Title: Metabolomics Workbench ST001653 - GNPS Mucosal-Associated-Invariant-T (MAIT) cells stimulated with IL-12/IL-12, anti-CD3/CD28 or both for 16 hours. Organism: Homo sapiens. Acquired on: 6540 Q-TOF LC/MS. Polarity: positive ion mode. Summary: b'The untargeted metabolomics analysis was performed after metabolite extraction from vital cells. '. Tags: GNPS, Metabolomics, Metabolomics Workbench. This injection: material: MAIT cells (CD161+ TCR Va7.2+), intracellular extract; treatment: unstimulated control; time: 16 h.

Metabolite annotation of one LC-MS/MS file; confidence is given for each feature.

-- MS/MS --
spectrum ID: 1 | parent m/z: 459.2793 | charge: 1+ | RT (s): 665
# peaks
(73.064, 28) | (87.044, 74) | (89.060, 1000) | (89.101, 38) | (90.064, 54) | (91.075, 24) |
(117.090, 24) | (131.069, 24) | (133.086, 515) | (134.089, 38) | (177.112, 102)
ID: C20H42O11, seen as [M+H]+; assigned to decaethylene glycol, OCCOCCOCCOCCOCCOCCOCCOCCOCCOCCO. Confidence 0.90.
Candidates for C20H42O11 [M+H]+, with the chance of each: decaethylene glycol, OCCOCCOCCOCCOCCOCCOCCOCCOCCOCCO (0.90); something else (0.10)
Assigned peaks: m/z 177.112 C8H17O4+; m/z 133.086 C6H13O3+; m/z 89.060 C4H9O2+; m/z 87.044 C4H7O2+

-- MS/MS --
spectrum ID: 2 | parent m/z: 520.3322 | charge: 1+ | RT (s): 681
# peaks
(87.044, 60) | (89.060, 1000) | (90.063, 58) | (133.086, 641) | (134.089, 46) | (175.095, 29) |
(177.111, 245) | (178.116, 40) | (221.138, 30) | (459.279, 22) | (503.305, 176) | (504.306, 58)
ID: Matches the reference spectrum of undecaethylene glycol. Formula C22H46O12, ion [M+NH4]+, structure C(COCCO)OCCOCCOCCOCCOCCOCCOCCOCCOCCO.
Assigned peaks: m/z 503.305 C22H47O12+; m/z 221.138 C10H21O5+; m/z 177.111 C8H17O4+; m/z 175.095 C8H15O4+; m/z 133.086 C6H13O3+; m/z 89.060 C4H9O2+; m/z 87.044 C4H7O2+

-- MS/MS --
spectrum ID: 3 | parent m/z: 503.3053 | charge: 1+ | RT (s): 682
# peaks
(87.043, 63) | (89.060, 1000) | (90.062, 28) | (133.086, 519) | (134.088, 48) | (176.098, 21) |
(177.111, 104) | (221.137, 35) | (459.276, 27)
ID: [M+H]+ of undecaethylene glycol (C22H46O12); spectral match. OCCOCCOCCOCCOCCOCCOCCOCCOCCOCCOCCO May be an in-source fragment of 2.
Assigned peaks: m/z 221.137 C10H21O5+; m/z 177.111 C8H17O4+; m/z 133.086 C6H13O3+; m/z 89.060 C4H9O2+; m/z 87.043 C4H7O2+

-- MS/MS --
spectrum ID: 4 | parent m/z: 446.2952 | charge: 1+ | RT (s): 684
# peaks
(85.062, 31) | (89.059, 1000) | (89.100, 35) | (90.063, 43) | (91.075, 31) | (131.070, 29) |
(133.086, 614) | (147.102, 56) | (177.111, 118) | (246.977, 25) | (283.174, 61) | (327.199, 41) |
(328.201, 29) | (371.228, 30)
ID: Ion C19H44NO10+, likely [M+NH4]+ of C19H40O10; structure open. Confidence 0.98.
Candidates for C19H40O10 [M+NH4]+, with the chance of each: CC(O)COCCOCCOCCOCCOCCOCCOCCOCCO (0.27); CC(CO)OCCOCCOCCOCCOCCOCCOCCOCCO (in silico) (0.09); nonaethylene glycol monomethyl ether, COCCOCCOCCOCCOCCOCCOCCOCCOCCO (0.07); OCCCOCCOCCOCCOCCOCCOCCOCCOCCO (in silico) (0.04); something else (0.53)
Assigned peaks: m/z 327.199 C14H31O8+; m/z 283.174 C12H27O7+; m/z 177.111 C8H17O4+; m/z 147.102 C7H15O3+; m/z 133.086 C6H13O3+; m/z 89.059 C4H9O2+

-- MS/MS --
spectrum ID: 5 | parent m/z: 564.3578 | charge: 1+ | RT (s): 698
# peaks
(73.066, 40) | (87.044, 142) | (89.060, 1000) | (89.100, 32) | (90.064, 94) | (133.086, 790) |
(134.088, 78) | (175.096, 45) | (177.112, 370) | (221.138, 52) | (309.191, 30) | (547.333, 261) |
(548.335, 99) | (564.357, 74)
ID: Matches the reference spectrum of dodecaethylene glycol. Formula C24H50O13, ion [M+NH4]+, structure OCCOCCOCCOCCOCCOCCOCCOCCOCCOCCOCCOCCO.
Assigned peaks: m/z 564.357 C24H54NO13+ (precursor); m/z 547.333 C24H51O13+; m/z 309.191 C14H29O7+; m/z 221.138 C10H21O5+; m/z 177.112 C8H17O4+; m/z 175.096 C8H15O4+; m/z 133.086 C6H13O3+; m/z 89.060 C4H9O2+; m/z 87.044 C4H7O2+

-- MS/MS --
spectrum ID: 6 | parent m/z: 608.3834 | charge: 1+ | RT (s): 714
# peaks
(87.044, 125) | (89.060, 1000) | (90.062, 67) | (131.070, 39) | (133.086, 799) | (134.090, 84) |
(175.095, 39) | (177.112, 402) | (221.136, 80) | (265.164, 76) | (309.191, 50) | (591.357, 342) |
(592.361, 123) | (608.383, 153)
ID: [M+NH4]+ of C26H54O14. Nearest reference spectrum HO-PEG13-OH, OCCOCCOCCOCCOCCOCCOCCOCCOCCOCCOCCOCCOCCO; the fit is partial, so an isomer is as likely.
Assigned peaks: m/z 608.383 C26H58NO14+ (precursor); m/z 309.191 C14H29O7+; m/z 265.164 C12H25O6+; m/z 177.112 C8H17O4+; m/z 133.086 C6H13O3+; m/z 89.060 C4H9O2+; m/z 87.044 C4H7O2+

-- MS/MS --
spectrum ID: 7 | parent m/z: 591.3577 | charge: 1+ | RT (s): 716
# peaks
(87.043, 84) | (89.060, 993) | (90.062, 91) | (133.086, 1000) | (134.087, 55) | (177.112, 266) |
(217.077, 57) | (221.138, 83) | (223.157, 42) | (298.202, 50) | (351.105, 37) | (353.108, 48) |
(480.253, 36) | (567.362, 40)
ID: Formula C26H54O14, ion [M+H]+. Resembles HO-PEG13-OH (OCCOCCOCCOCCOCCOCCOCCOCCOCCOCCOCCOCCOCCO) but not peak for peak; possibly an isomer. Co-elutes with 6, which gives this ion as a fragment: possibly formed in the source.
Assigned peaks: m/z 221.138 C10H21O5+; m/z 177.112 C8H17O4+; m/z 133.086 C6H13O3+; m/z 89.060 C4H9O2+; m/z 87.043 C4H7O2+

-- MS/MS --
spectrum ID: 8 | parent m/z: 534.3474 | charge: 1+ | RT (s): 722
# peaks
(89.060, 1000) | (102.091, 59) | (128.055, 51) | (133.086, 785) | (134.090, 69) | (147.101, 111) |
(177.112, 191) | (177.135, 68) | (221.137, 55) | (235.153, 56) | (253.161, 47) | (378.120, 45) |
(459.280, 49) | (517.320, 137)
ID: The ion is C23H52NO12+. Confidence 0.99.
Assigned peaks: m/z 517.320 C23H49O12+; m/z 459.280 C20H43O11+; m/z 235.153 C11H23O5+; m/z 221.137 C10H21O5+; m/z 177.112 C8H17O4+; m/z 147.101 C7H15O3+; m/z 133.086 C6H13O3+; m/z 89.060 C4H9O2+

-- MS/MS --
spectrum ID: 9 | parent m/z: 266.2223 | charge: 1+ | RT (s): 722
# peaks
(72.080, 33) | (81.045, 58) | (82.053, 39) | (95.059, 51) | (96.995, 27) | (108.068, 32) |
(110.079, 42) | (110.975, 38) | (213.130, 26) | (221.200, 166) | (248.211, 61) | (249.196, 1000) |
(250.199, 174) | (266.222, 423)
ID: The ion is C15H28N3O+. Confidence 0.99.
Assigned peaks: m/z 266.222 C15H28N3O+ (precursor); m/z 249.196 C15H25N2O+; m/z 248.211 C15H26N3+; m/z 221.200 C14H25N2+; m/z 95.059 C5H7N2+; m/z 81.045 C4H5N2+

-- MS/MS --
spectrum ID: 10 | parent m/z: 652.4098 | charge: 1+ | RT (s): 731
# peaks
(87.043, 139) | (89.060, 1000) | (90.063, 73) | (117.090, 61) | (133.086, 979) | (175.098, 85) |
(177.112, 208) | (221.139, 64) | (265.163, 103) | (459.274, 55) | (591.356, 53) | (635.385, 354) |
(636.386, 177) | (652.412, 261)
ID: C28H58O15, [M+NH4]+: HO-PEG14-OH or an isomer (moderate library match). OCCOCCOCCOCCOCCOCCOCCOCCOCCOCCOCCOCCOCCOCCO.
Assigned peaks: m/z 652.412 C28H62NO15+ (precursor); m/z 221.139 C10H21O5+; m/z 177.112 C8H17O4+; m/z 133.086 C6H13O3+; m/z 89.060 C4H9O2+; m/z 87.043 C4H7O2+

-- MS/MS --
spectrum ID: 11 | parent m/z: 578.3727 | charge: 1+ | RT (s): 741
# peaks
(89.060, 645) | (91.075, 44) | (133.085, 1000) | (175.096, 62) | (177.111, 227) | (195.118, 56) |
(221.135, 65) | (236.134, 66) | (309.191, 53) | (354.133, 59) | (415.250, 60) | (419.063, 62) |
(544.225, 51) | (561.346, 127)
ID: Ion C25H56NO13+, likely [M+NH4]+ of C25H52O13; structure open. Confidence 0.93.
Candidates for C25H52O13 [M+NH4]+, with the chance of each: COCCOCCOCCOCCOCCOCCOCCOCCOCCOCCOCCOCCO (0.30); CC(O)COCCOCCOCCOCCOCCOCCOCCOCCOCCOCCOCCO (0.13); OCCCOCCOCCOCCOCCOCCOCCOCCOCCOCCOCCOCCO (in silico) (0.04); something else (0.53)
Assigned peaks: m/z 561.346 C25H53O13+; m/z 309.191 C14H29O7+; m/z 175.096 C8H15O4+; m/z 133.085 C6H13O3+; m/z 91.075 C4H11O2+; m/z 89.060 C4H9O2+

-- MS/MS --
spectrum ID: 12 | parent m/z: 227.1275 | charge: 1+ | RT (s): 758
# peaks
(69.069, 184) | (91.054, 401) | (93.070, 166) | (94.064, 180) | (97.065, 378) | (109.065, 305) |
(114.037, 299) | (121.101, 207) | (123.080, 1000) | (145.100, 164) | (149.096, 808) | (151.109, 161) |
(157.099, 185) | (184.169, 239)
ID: The ion is C12H19O4+. Confidence 0.99.
Assigned peaks: m/z 149.096 C10H13O+; m/z 123.080 C8H11O+; m/z 121.101 C9H13+; m/z 109.065 C7H9O+; m/z 97.065 C6H9O+; m/z 93.070 C7H9+; m/z 91.054 C7H7+

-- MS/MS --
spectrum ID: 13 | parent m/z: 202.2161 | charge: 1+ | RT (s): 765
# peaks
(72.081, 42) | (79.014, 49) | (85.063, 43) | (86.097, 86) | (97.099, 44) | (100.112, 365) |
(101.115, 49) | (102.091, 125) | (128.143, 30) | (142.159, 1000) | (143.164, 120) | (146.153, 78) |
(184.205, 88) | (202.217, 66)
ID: Ion C12H28NO+, likely [M+H]+ of C12H27NO; structure open. Confidence 0.92.
Candidates for C12H27NO [M+H]+, with the chance of each: 4-(dibutylamino)butan-2-ol, CCCCN(CCCC)CCC(C)O (in silico) (0.11); something else (0.89)
Assigned peaks: m/z 202.217 C12H28NO+ (precursor); m/z 184.205 C12H26N+; m/z 146.153 C8H20NO+; m/z 142.159 C9H20N+; m/z 102.091 C5H12NO+; m/z 100.112 C6H14N+; m/z 86.097 C5H12N+; m/z 72.081 C4H10N+

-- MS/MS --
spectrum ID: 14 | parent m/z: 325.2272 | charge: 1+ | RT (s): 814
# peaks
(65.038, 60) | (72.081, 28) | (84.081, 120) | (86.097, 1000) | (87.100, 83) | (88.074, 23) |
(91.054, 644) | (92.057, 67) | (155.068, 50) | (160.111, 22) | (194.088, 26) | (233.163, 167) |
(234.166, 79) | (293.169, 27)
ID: Level 2: Denatonium | C21H29N2O | [M]+ | C(=O)(C[N+](CC)(CC)Cc1ccccc1)Nc1c(C)cccc1C No standard was run, so an isomer is possible.
Assigned peaks: m/z 233.163 C14H21N2O+; m/z 91.054 C7H7+ benzyl/tropylium; m/z 86.097 C5H12N+; m/z 84.081 C5H10N+

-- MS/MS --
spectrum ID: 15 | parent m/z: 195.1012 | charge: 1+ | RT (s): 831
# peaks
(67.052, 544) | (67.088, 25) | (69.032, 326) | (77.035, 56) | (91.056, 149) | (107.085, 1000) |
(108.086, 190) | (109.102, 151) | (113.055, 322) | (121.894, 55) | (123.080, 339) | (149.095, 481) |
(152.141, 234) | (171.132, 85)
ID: The ion is C11H15O3+. Confidence 0.99.
Assigned peaks: m/z 149.095 C10H13O+; m/z 123.080 C8H11O+; m/z 109.102 C8H13+; m/z 107.085 C8H11+

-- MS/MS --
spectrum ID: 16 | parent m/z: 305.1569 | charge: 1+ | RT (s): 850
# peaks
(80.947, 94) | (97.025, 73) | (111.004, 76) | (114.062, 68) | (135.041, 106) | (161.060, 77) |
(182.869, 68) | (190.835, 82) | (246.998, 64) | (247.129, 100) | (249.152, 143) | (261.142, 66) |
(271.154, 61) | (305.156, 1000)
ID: Not annotated.

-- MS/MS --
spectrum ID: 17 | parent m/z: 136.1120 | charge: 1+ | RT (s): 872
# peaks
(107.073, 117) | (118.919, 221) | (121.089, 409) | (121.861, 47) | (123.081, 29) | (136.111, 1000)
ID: The ion is C9H14N+. Confidence 1.00.
Assigned peaks: m/z 136.111 C9H14N+ (precursor); m/z 121.089 C8H11N+•; m/z 107.073 C7H9N+•

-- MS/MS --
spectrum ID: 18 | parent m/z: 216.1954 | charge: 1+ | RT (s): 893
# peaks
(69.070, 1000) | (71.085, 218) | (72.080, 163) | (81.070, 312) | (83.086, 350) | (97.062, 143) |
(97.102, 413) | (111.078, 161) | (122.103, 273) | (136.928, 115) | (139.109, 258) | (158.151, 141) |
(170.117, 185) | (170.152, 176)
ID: The ion is C12H26NO2+. Confidence 0.99.
Assigned peaks: m/z 97.102 C7H13+; m/z 83.086 C6H11+; m/z 81.070 C6H9+; m/z 72.080 C4H10N+; m/z 71.085 C5H11+; m/z 69.070 C5H9+

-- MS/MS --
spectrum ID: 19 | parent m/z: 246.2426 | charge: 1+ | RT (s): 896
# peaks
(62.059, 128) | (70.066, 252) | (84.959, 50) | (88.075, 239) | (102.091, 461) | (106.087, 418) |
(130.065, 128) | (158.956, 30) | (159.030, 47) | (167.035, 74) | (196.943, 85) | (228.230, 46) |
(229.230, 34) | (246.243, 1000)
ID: Ion C14H32NO2+, likely [M+H]+ of C14H31NO2; structure open. Confidence 0.98.
Candidates, with the chance of each: 2-[decyl(2-hydroxyethyl)amino]ethanol, CCCCCCCCCCN(CCO)CCO as [M+H]+ (0.37); Myristic acid, CCCCCCCCCCCCCC(=O)O as [M+NH4]+ (0.29); something else (0.34)
Assigned peaks: m/z 246.243 C14H32NO2+ (precursor); m/z 228.230 C14H30NO+; m/z 106.087 C4H12NO2+; m/z 102.091 C5H12NO+; m/z 88.075 C4H10NO+; m/z 70.066 C4H8N+; m/z 62.059 C2H8NO+

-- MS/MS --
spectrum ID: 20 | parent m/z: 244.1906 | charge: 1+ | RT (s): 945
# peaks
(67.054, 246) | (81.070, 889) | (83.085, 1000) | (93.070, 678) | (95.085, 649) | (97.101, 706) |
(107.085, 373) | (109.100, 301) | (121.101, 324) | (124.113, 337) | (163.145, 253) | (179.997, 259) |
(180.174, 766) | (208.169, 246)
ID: Ion C13H26NO3+, likely [M+H]+ of C13H25NO3; structure open. Class: Fatty Acyls. Confidence 0.95.
Candidates for C13H25NO3 [M+H]+, with the chance of each: 13-amino-13-oxotridecanoic acid, NC(=O)CCCCCCCCCCCC(=O)O (in silico) (0.17); something else (0.83)
Assigned peaks: m/z 208.169 C13H22NO+; m/z 180.174 C12H22N+; m/z 124.113 C8H14N+; m/z 121.101 C9H13+; m/z 107.085 C8H11+; m/z 97.101 C7H13+; m/z 95.085 C7H11+; m/z 93.070 C7H9+; m/z 83.085 C6H11+; m/z 81.070 C6H9+; m/z 67.054 C5H7+
